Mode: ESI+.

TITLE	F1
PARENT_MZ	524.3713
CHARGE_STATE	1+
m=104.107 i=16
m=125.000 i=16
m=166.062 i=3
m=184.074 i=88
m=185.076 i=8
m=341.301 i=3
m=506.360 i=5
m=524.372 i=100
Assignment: lysophosphatidylcholine; LPC 18:0; C26H54NO7P; [M+H]+. Retention 6.4 min.
Assigned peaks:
524.372 = C26H55NO7P+ precursor
506.360 = C26H53NO6P+
184.074 = C5H15NO4P+
125.000 = C2H6O4P+
104.107 = C5H14NO+

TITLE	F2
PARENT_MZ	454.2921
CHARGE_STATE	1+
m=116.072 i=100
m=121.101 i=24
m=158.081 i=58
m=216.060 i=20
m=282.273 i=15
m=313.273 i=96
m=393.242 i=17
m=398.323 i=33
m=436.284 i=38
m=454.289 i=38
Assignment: lysophosphatidylethanolamine; LPE 16:0; C21H44NO7P; [M+H]+. Retention 5.0 min.
Assigned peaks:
454.289 = C21H45NO7P+ precursor
436.284 = C21H43NO6P+
313.273 = C19H37O3+
158.081 = C7H12NO3+
121.101 = C9H13+

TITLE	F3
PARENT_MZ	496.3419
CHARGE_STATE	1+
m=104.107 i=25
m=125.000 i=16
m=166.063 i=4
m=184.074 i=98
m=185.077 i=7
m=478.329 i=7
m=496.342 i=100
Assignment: LPC 16:0, C24H50NO7P, [M+H]+; lysophosphatidylcholine by its class-specific fragments. Retention 5.1 min.
Assigned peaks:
496.342 = C24H51NO7P+ precursor
478.329 = C24H49NO6P+
184.074 = C5H15NO4P+
125.000 = C2H6O4P+
104.107 = C5H14NO+

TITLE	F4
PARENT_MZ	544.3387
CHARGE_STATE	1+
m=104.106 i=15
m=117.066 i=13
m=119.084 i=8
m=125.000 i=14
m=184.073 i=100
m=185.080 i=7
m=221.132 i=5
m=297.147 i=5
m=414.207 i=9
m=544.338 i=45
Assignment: Lipid: LPC 20:4 (C28H50NO7P, [M+H]+). Retention 5.0 min.
Assigned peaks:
544.338 = C28H51NO7P+ precursor
297.147 = C12H26O6P+
221.132 = C17H17+
185.080 = C9H13O4+
184.073 = C5H15NO4P+
125.000 = C2H6O4P+
104.106 = C5H14NO+

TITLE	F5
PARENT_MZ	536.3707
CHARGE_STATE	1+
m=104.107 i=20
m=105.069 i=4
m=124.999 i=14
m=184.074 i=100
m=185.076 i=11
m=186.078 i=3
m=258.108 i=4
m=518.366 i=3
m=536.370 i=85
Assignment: Lipid: LPC 19:1 (C27H54NO7P, [M+H]+). Retention 6.1 min.
Assigned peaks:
536.370 = C27H55NO7P+ precursor
184.074 = C5H15NO4P+
124.999 = C2H6O4P+
104.107 = C5H14NO+

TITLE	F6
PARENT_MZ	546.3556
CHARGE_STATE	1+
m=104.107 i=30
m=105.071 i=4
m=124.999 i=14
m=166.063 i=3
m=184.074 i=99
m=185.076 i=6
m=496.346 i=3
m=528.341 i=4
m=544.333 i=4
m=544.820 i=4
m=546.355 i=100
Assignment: Fragments are those of a lysophosphatidylcholine. Mass fits LPC 20:3, C28H52NO7P, as [M+H]+. Retention 5.2 min.
Assigned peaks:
546.355 = C28H53NO7P+ precursor
184.074 = C5H15NO4P+
124.999 = C2H6O4P+
105.071 = C8H9+
104.107 = C5H14NO+

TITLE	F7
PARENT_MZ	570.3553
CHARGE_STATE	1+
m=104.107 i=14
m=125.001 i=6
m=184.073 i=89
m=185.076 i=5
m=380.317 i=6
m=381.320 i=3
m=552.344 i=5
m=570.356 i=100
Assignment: Fragments are those of a lysophosphatidylcholine. Mass fits LPC 22:5, C30H52NO7P, as [M+H]+. Retention 5.4 min.
Assigned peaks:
570.356 = C30H53NO7P+ precursor
552.344 = C30H51NO6P+
380.317 = C23H42NO3+
184.073 = C5H15NO4P+
104.107 = C5H14NO+

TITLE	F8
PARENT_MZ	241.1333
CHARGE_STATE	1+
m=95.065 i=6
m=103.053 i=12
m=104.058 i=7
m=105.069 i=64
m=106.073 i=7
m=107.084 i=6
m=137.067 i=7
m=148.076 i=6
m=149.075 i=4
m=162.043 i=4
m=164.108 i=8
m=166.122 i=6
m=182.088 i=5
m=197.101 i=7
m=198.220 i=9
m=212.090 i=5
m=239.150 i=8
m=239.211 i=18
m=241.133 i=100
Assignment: C15H17N2O+; most likely C15H16N2O as [M+H]+. No structure assigned. Retention 2.9 min.
Ranked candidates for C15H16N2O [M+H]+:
Benmoxin, CC(NNC(=O)c1ccccc1)c1ccccc1 (29%)
1-phenyl-3-(2-phenylethyl)urea, O=C(NCCc1ccccc1)Nc1ccccc1 (8%)
something else (63%)
Assigned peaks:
241.133 = C15H17N2O+ precursor
164.108 = C10H14NO+
148.076 = C9H10NO+
105.069 = C8H9+
103.053 = C8H7+

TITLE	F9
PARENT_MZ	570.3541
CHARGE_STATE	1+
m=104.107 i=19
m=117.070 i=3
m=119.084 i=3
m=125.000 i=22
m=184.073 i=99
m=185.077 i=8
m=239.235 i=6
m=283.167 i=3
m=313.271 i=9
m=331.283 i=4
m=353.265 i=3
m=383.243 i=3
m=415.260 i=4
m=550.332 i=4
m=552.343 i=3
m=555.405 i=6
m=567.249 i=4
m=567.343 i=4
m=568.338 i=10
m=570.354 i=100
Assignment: lysophosphatidylcholine; LPC 22:5; C30H52NO7P; [M+H]+. Retention 5.0 min.
Assigned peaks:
570.354 = C30H53NO7P+ precursor
415.260 = C22H40O5P+
184.073 = C5H15NO4P+
125.000 = C2H6O4P+
104.107 = C5H14NO+

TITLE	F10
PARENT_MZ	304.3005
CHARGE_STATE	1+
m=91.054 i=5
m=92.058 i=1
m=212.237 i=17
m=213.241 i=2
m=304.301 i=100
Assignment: [M]+ of C21H38N: Benzododecinium, CCCCCCCCCCCC[N+](C)(C)Cc1ccccc1, or an isomer much like it. Likely class: Benzene and substituted derivatives. Retention 4.9 min.
Ranked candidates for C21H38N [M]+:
Benzododecinium, CCCCCCCCCCCC[N+](C)(C)Cc1ccccc1 (97%)
something else (3%)
Assigned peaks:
304.301 = C21H38N+ precursor
212.237 = C14H30N+
91.054 = C7H7+

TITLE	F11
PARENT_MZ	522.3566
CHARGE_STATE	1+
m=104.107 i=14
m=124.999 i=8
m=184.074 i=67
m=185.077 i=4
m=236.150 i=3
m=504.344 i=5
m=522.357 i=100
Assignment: Level 3: LPC 18:1 | C26H52NO7P | [M+H]+. Retention 5.5 min.
Assigned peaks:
522.357 = C26H53NO7P+ precursor
504.344 = C26H51NO6P+
184.074 = C5H15NO4P+
124.999 = C2H6O4P+
104.107 = C5H14NO+

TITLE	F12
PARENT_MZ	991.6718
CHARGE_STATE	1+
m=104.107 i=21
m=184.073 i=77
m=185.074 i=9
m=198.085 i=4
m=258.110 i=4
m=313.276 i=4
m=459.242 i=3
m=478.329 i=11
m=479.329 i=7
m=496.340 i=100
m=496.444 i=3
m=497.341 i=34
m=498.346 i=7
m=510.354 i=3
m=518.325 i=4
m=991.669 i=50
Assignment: Ion formula C48H101N2O14P2+; adduct and structure open. Likely class: Glycerophospholipids. Retention 5.1 min.
Assigned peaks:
991.669 = C48H101N2O14P2+ precursor
496.340 = C24H51NO7P+
478.329 = C24H49NO6P+
258.110 = C8H21NO6P+
184.073 = C5H15NO4P+
104.107 = C5H14NO+

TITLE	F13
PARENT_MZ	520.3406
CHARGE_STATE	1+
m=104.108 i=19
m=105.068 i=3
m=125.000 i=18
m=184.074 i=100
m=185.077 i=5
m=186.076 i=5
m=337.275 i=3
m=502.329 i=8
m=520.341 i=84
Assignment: Fragments are those of a lysophosphatidylcholine. Mass fits LPC 18:2, C26H50NO7P, as [M+H]+. The chain is known only by its carbons and double bonds. Retention 4.6 min.
Assigned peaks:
520.341 = C26H51NO7P+ precursor
502.329 = C26H49NO6P+
184.074 = C5H15NO4P+
125.000 = C2H6O4P+

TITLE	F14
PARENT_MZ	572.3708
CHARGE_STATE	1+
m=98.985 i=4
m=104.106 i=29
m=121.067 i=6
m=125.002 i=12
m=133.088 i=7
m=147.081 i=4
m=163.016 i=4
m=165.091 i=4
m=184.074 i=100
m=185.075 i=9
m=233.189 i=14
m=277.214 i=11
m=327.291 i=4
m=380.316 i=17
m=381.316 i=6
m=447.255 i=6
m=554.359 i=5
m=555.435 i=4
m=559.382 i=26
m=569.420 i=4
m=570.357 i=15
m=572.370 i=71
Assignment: LPC 22:4, C30H54NO7P, [M+H]+; lysophosphatidylcholine by its class-specific fragments. Retention 5.7 min.
Assigned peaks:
572.370 = C30H55NO7P+ precursor
554.359 = C30H53NO6P+
381.316 = C27H41O+
380.316 = C23H42NO3+
233.189 = C16H25O+
184.074 = C5H15NO4P+
104.106 = C5H14NO+

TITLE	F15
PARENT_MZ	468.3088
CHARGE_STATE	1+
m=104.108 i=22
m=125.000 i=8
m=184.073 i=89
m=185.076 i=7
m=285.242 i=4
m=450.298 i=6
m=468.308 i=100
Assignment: LPC 14:0, C22H46NO7P, [M+H]+; lysophosphatidylcholine by its class-specific fragments. Retention 3.9 min.
Assigned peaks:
468.308 = C22H47NO7P+ precursor
450.298 = C22H45NO6P+
285.242 = C17H33O3+
184.073 = C5H15NO4P+
125.000 = C2H6O4P+
104.108 = C5H14NO+

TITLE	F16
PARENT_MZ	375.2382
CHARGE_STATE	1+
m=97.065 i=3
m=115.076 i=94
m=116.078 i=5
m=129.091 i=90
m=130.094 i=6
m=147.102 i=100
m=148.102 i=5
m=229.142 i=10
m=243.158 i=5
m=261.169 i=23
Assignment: C19H35O7+; most likely C19H34O7 as [M+H]+. No structure assigned. Retention 3.5 min.
Assigned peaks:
261.169 = C13H25O5+
243.158 = C13H23O4+
147.102 = C7H15O3+
129.091 = C7H13O2+
115.076 = C6H11O2+

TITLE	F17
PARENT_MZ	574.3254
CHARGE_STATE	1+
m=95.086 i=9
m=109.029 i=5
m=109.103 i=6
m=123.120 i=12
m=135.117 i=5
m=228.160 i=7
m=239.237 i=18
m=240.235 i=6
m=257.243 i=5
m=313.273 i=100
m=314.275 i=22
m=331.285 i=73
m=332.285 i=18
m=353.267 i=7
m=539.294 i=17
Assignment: C25H52NO11S+; most likely C25H48O11S as [M+NH4]+. No structure assigned. Likely class: Glycerolipids. Retention 4.9 min.
Assigned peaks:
331.285 = C19H39O4+
313.273 = C19H37O3+
239.237 = C16H31O+
135.117 = C10H15+
109.029 = C6H5O2+
95.086 = C7H11+

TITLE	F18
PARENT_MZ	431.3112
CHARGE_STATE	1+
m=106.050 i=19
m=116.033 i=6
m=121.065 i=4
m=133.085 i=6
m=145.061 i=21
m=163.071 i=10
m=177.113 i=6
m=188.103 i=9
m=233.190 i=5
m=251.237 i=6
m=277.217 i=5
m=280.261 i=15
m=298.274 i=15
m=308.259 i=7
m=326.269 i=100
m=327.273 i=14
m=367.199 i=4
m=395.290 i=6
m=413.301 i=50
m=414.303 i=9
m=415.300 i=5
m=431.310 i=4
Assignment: C22H43N2O6+; most likely C22H42N2O6 as [M+H]+. No structure assigned. Likely class: Carboxylic acids and derivatives. Retention 5.3 min.
Ranked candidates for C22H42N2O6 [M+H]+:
N-3-hydroxy-13-methyl-hexadecanoyl glycyl-serine, CC(C)CCCCCCCCCCCC(O)CC(=O)NCC(=O)NC(CO)C(=O)O (46%)
CCCCCCCCCCCCCCC(O)CC(=O)NCC(=O)NC(CO)C(=O)O (in silico) (4%)
something else (50%)
Assigned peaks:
431.310 = C22H43N2O6+ precursor
413.301 = C22H41N2O5+
395.290 = C22H39N2O4+
326.269 = C19H36NO3+
308.259 = C19H34NO2+
298.274 = C18H36NO2+
251.237 = C17H31O+
233.190 = C16H25O+
163.071 = C5H11N2O4+
145.061 = C5H9N2O3+
121.065 = C8H9O+
106.050 = C3H8NO3+

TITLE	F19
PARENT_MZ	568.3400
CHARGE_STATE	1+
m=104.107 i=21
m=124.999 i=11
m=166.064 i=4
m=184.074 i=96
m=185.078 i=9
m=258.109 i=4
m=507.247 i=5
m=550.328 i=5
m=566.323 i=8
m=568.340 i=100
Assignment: Level 3: LPC 22:6 | C30H50NO7P | [M+H]+. Retention 4.6 min.
Assigned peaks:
568.340 = C30H51NO7P+ precursor
550.328 = C30H49NO6P+
258.109 = C8H21NO6P+
184.074 = C5H15NO4P+
124.999 = C2H6O4P+
104.107 = C5H14NO+

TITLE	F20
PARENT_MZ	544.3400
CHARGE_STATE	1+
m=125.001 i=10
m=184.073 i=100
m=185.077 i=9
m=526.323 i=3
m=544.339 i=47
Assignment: [M+H]+ of LPC 20:4, C28H50NO7P (rule-based lipid annotation). Retention 4.4 min.
Assigned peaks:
544.339 = C28H51NO7P+ precursor
184.073 = C5H15NO4P+
125.001 = C2H6O4P+

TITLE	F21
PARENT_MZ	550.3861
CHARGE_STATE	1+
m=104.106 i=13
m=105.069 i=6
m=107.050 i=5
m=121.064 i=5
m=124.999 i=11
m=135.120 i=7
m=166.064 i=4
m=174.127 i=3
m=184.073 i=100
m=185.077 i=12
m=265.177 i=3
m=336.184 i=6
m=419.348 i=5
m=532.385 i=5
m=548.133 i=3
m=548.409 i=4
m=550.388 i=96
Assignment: Fragments are those of a lysophosphatidylcholine. Mass fits LPC 20:1, C28H56NO7P, as [M+H]+. Retention 6.6 min.
Assigned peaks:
550.388 = C28H57NO7P+ precursor
184.073 = C5H15NO4P+
166.064 = C5H13NO3P+
124.999 = C2H6O4P+
121.064 = C8H9O+
104.106 = C5H14NO+

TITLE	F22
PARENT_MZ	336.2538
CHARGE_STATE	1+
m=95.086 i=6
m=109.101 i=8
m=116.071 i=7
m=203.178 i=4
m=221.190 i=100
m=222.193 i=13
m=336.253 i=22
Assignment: Ion formula C20H34NO3+; adduct and structure open. Retention 6.2 min.
Assigned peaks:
336.253 = C20H34NO3+ precursor
221.190 = C15H25O+
116.071 = C5H10NO2+
109.101 = C8H13+
95.086 = C7H11+

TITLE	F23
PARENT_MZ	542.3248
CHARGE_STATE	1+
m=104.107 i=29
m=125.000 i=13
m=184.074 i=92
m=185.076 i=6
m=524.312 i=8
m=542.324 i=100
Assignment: Lipid: LPC 20:5 (C28H48NO7P, [M+H]+). Double-bond position and branching are not determined. Retention 4.0 min.
Assigned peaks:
542.324 = C28H49NO7P+ precursor
524.312 = C28H47NO6P+
184.074 = C5H15NO4P+
125.000 = C2H6O4P+
104.107 = C5H14NO+

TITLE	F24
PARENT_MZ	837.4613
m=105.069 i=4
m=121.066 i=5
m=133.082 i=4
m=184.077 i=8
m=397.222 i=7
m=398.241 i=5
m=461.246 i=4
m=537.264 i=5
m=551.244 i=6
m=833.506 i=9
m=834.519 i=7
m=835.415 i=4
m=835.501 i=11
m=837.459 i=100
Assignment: No confident match or formula. Retention 3.8 min.

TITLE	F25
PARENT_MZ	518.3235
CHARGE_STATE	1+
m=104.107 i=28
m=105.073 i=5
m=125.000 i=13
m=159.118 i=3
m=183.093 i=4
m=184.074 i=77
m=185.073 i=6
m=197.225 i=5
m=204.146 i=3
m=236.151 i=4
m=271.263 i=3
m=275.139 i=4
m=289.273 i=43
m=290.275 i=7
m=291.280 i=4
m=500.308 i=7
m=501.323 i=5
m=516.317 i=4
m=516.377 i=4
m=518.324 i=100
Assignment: Fragments are those of a lysophosphatidylcholine. Mass fits LPC 18:3, C26H48NO7P, as [M+H]+. Retention 4.0 min.
Assigned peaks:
518.324 = C26H49NO7P+ precursor
289.273 = C17H37O3+
271.263 = C17H35O2+
184.074 = C5H15NO4P+
159.118 = C12H15+
125.000 = C2H6O4P+
104.107 = C5H14NO+

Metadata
Organism: Cyanobacteria
Acquired on: maXis
Study design: A library of fractions from cyanobacterial collections was profiled by LC-MS/MS for natural product discovery on plates 32, 33 and 34. Runs are fractions of different collections plus solvent blanks; no experimental groups are compared.
Dataset: Cyanobacteria Plate 32 33 34
Accession: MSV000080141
